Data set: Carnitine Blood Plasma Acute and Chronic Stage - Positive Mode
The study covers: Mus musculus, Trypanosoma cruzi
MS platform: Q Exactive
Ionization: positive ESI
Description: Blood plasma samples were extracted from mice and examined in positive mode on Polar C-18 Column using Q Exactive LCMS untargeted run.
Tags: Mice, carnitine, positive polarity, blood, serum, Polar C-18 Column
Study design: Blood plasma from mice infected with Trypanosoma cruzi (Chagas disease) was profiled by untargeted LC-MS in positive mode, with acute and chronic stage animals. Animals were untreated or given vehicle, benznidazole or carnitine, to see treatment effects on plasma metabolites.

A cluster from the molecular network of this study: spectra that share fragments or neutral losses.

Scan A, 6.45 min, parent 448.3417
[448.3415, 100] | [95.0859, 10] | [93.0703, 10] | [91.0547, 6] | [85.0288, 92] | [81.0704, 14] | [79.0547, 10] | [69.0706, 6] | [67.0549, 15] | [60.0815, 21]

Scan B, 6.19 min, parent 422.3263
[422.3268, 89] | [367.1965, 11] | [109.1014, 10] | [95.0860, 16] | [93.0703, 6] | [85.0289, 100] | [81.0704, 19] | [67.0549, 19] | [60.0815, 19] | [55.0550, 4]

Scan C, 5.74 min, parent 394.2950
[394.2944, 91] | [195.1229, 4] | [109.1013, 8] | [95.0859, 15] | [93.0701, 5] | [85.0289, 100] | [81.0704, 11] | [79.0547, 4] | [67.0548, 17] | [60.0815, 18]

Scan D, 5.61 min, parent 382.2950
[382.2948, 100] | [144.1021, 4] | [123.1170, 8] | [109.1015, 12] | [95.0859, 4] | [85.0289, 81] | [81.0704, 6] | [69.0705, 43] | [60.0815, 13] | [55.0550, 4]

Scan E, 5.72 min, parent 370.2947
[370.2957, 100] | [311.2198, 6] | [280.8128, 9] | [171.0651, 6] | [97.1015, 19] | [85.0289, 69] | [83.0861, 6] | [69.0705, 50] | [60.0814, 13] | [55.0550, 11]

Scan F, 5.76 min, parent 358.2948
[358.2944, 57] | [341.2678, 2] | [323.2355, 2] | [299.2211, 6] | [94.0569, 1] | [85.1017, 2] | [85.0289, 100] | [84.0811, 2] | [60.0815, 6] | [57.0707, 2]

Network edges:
C to B: +28.0313, +C2H4
C to A: +54.0468, +C4H6
D to C: +11.9999, +C
F to C: +36.0002, +C3
E to D: +12.0003, +C

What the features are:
C: Main product ions: 85.0289 C4H5O2+, 67.0548 C5H7+, 60.0815 C3H10N+. Level 3: CAR 16:3 | C23H39NO4 | [M+H]+.
B: Assigned ions: 85.0289 C4H5O2+, 81.0704 C6H9+, 67.0549 C5H7+, 60.0815 C3H10N+. [M+H]+ of CAR 18:3, C25H43NO4 (rule-based lipid annotation).
A: Diagnostic: 85.0288 acylcarnitine marker, 60.0815 protonated trimethylamine. CAR 20:4, C27H45NO4, [M+H]+ (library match).
D: Level 3: related to CAR 18:2, with -C3H6 (-42.0470 Da). (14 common, 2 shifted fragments) Formula C22H39NO4, [M+H]+. Most simply C3H6 fewer (shorter chain), position undetermined. The scaffold is a hypothesis.
F: Peaks explained: 85.0289 C4H5O2+, 60.0815 C3H10N+. Level 3: CAR 13:0 | C20H39NO4 | [M+H]+. Branching and the place of the chain on the backbone are not determined.
E: Peaks explained: 97.1015 C7H13+, 85.0289 C4H5O2+, 69.0705 C5H9+. Ion formula C21H40NO4+; adduct and structure open. (p = 1.00)
